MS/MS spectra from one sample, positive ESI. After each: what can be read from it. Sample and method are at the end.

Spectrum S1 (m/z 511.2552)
130.0652; 111 "C9H8N+"
227.1182; 702 "C14H15N2O+"
229.1549; 136 "C11H21N2O3+"
255.1128; 1000 "C15H15N2O2+"
283.1074; 355 "C16H15N2O3+"
380.1609; 55 "C21H22N3O4+ loss of C6H13NO2"
Call: C27H35N4O6+; most likely C27H34N4O6 as [M+H]+. No structure assigned. It comes off at 3.5 min.

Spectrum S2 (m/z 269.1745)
95.0856; 61 "C7H11+ loss of C8H14O4"
97.0648; 42 "C6H9O+ loss of C9H16O3"
107.0856; 43 "C8H11+ loss of C7H14O4"
123.0805; 278 "C8H11O+ loss of C7H14O3"
127.0753; 46 "C7H11O2+ loss of C8H14O2"
153.0547; 58 "C8H9O3+ loss of C7H16O"
155.0705; 160 "C8H11O3+ loss of C7H14O"
167.0702; 88 "C9H11O3+ loss of C6H14O"
177.1638; 49 "C13H21+ loss of C2H4O4"
205.1590; 97 "C14H21O+ loss of CH2O2 + H2O"
223.0966; 109
233.1536; 65 "C15H21O2+ loss of 2 H2O"
251.1642; 1000 "C15H23O3+ loss of H2O"
269.1741; 48 "precursor"
Call: The ion is C15H25O4+. It comes off at 3.6 min.

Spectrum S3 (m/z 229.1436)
81.0702; 307 "C6H9+ loss of C6H12O4"
83.0858; 168 "C6H11+ loss of C6H10O4"
93.0701; 171 "C7H9+ loss of C5H12O4"
95.0856; 136 "C7H11+ loss of C5H10O4"
105.0700; 157 "C8H9+ loss of C4H12O4"
107.0856; 151 "C8H11+ loss of C4H10O4"
121.1011; 158 "C9H13+ loss of C3H8O4"
123.1168; 208 "C9H15+ loss of C3H6O4"
147.1169; 859 "C11H15+ loss of CH6O4"
165.1274; 458 "C11H17O+ loss of CH2O2 + H2O"
175.1118; 225 "C12H15O+ loss of 3 H2O"
193.1226; 180 "C12H17O2+ loss of 2 H2O"
194.1536; 180
229.1432; 1000 "precursor"
Call: Tentative: FA 12:2;O2 (C12H20O4, [M+H]+). The places of the oxygens and of any double bond are not determined. Class: fatty acid. It comes off at 3.5 min.

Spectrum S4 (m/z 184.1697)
83.0858; 535 "C6H11+ loss of C5H11NO"
93.0700; 199 "C7H9+ loss of C4H13NO"
95.0855; 145 "C7H11+ loss of C4H11NO"
97.0649; 232 "C6H9O+ loss of C5H13N"
100.0756; 167 "C5H10NO+ loss of C6H12"
107.0858; 161 "C8H11+ loss of C3H11NO"
109.1011; 134 "C8H13+ loss of C3H9NO"
111.0807; 147 "C7H11O+ loss of C4H11N"
113.9640; 131
114.0913; 193 "C6H12NO+ loss of C5H10"
121.1014; 139 "C9H13+ loss of C2H9NO"
149.1327; 759 "C11H17+ loss of H2O + NH3"
167.1431; 554 "C11H19O+ loss of NH3"
184.1698; 1000 "precursor"
Call: The ion is C11H22NO+. It comes off at 3.4 min.

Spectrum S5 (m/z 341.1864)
88.0394; 40 "C3H6NO2+"
107.0492; 40 "C7H7O+"
130.0864; 273 "C6H12NO2+"
142.0864; 80 "C7H12NO2+ loss of C13H13NO"
149.0597; 43 "C9H9O2+ loss of C11H16N2O"
196.1119; 93 "C14H14N+ loss of C6H11NO3"
198.0913; 482 "C13H12NO+ loss of C7H13NO2"
212.1073; 145 "C14H14NO+ loss of C6H11NO2"
224.1074; 341 "C15H14NO+ loss of C5H11NO2"
226.1230; 50 "C15H16NO+ loss of C5H9NO2"
252.1383; 45 "C17H18NO+ loss of C3H7NO2"
267.1232; 64
295.1801; 598 "C19H23N2O+ loss of CH2O2"
341.1866; 1000 "precursor"
Call: C20H25N2O3+; most likely C20H24N2O3 as [M+H]+. No structure assigned. It comes off at 3.6 min.

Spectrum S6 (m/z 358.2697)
86.0966; 1000 "C5H12N+"
143.1179; 358 "C7H15N2O+"
157.1337; 376 "C8H17N2O+"
171.1129; 239 "C8H15N2O2+ loss of C10H21NO2"
174.1491; 332 "C9H20NO2+ loss of C9H16N2O2"
185.1289; 124 "C9H17N2O2+ loss of C9H19NO2"
188.1645; 902 "C10H22NO2+ loss of C8H14N2O2"
259.2015; 230 "C13H27N2O3+ loss of C5H9NO"
294.0871; 67
Call: C18H36N3O4+; most likely C18H35N3O4 as [M+H]+. No structure assigned. Class: Polypeptides. It comes off at 3.5 min.

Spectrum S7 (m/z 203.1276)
81.0700; 165 "C6H9+ loss of C4H10O4"
83.0857; 170 "C6H11+ loss of C4H8O4"
95.0857; 202 "C7H11+ loss of C3H8O4"
97.1012; 739 "C7H13+ loss of C3H6O4"
107.0855; 403 "C8H11+ loss of C2H8O4"
109.1008; 208 "C8H13+ loss of C2H6O4"
119.0857; 149 "C9H11+ loss of CH8O4"
125.0962; 1000 "C8H13O+ loss of C2H6O3"
133.1012; 186
135.0806; 208 "C9H11O+ loss of CH8O3"
145.1013; 137
147.1169; 350
153.0912; 196 "C9H13O2+ loss of CH6O2"
203.1277; 277 "precursor"
Call: C10H19O4+; most likely C10H18O4 as [M+H]+. No structure assigned. It comes off at 3.6 min.
Chance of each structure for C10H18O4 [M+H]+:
- 0.30 COC(=O)CCCCCCCC(=O)O
- 0.15 Sebacic acid, O=C(O)CCCCCCCCC(=O)O
- 0.55 not listed

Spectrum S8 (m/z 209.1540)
79.0544; 40
81.0701; 205 "C6H9+ loss of C7H12O2"
84.9599; 41
85.0649; 58 "C5H9O+ loss of C8H12O"
93.0700; 77 "C7H9+ loss of C6H12O2"
95.0856; 306 "C7H11+ loss of C6H10O2"
107.0857; 70 "C8H11+ loss of C5H10O2"
111.0806; 62 "C7H11O+ loss of C6H10O"
121.1012; 43 "C9H13+ loss of C4H8O2"
131.0857; 209 "C10H11+ loss of C3H10O2"
163.1483; 333 "C12H19+ loss of CH2O2"
173.1327; 1000 "C13H17+ loss of 2 H2O"
191.1432; 689 "C13H19O+ loss of H2O"
209.1537; 165 "precursor"
Call: The ion is C13H21O2+. It comes off at 3.5 min.

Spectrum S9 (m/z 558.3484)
86.0968; 50
89.0600; 179 "C4H9O2+"
125.0967; 30
133.0862; 50 "C6H13O3+"
215.1281; 1000 "C11H19O4+"
235.0021; 30
259.1537; 133 "C13H23O5+"
303.1802; 130 "C15H27O6+"
343.2262; 34
361.2382; 214
362.9135; 33
477.2461; 30
523.3098; 58 "C25H47O11+ loss of H2O + NH3"
Call: C25H52NO12+; most likely C25H48O12 as [M+NH4]+. No structure assigned. It comes off at 3.4 min.
Chance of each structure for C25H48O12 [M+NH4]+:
- 0.13 O=C(O)CCCCCCCC(=O)OCCOCCOCCOCCOCCOCCOCCOCCO (in silico)
- 0.09 O=C(CCCCCCCC(=O)OCCOCCOCCOCCO)OCCOCCOCCOCCO (in silico)
- 0.78 not listed

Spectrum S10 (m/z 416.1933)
86.0967; 65 "C5H12N+"
116.0707; 624 "C5H10NO2+"
135.0666; 118 "C6H7N4+"
163.0615; 59 "C7H7N4O+"
188.0456; 37
205.0720; 135 "C9H9N4O2+"
206.0563; 640 "C9H8N3O3+"
212.1282; 108 "C11H18NO3+"
217.0721; 31
231.1243; 158 "C12H15N4O+ loss of C8H11NO4"
273.1345; 1000 "C14H17N4O2+ loss of C6H9NO3"
301.1293; 162 "C15H17N4O3+ loss of C5H9NO2"
416.1932; 373 "precursor"
Call: C20H26N5O5+; most likely C20H25N5O5 as [M+H]+. No structure assigned. Class: Carboxylic acids and derivatives. It comes off at 3.4 min.

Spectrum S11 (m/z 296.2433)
87.0442; 45 "C4H7O2+"
89.0598; 1000 "C4H9O2+"
101.0962; 122 "C6H13O+ loss of C8H21NO4"
131.1068; 201 "C7H15O2+ loss of C7H19NO3"
145.1224; 516 "C8H17O2+ loss of C6H17NO3"
203.1643; 200 "C11H23O3+ loss of C3H11NO2"
273.1002; 87
279.2162; 251 "C14H31O5+ loss of NH3"
291.1108; 71
Call: C14H34NO5+; most likely C14H30O5 as [M+NH4]+. No structure assigned. Class: Organooxygen compounds. It comes off at 3.6 min.

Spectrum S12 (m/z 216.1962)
81.0701; 258 "C6H9+ loss of C6H17NO2"
83.0857; 454 "C6H11+ loss of C6H15NO2"
93.0700; 130 "C7H9+ loss of C5H17NO2"
95.0856; 200 "C7H11+ loss of C5H15NO2"
97.0649; 168 "C6H9O+ loss of C6H17NO"
97.1013; 372 "C7H13+ loss of C5H13NO2"
107.0856; 276 "C8H11+ loss of C4H15NO2"
111.0805; 155 "C7H11O+ loss of C5H15NO"
121.1012; 232 "C9H13+ loss of C3H13NO2"
125.0962; 148
163.1483; 1000 "C12H19+ loss of 2 H2O + NH3"
181.1588; 560 "C12H21O+ loss of H2O + NH3"
198.1853; 262 "C12H24NO+ loss of H2O"
216.1959; 132 "precursor"
Call: The ion is C12H26NO2+. It comes off at 3.5 min.

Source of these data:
Species: Amycolatopsis
Mass spectrometer: Q-Exactive
Preparation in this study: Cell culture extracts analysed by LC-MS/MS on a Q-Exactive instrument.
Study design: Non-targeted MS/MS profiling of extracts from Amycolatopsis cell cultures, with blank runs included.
Method: Q-Exactive LC-MS/MS
Material: cell culture extract
Data set: Amycolatopsis Extracts
Keywords: Amycolatopsis, LC-MS/MS, extracts
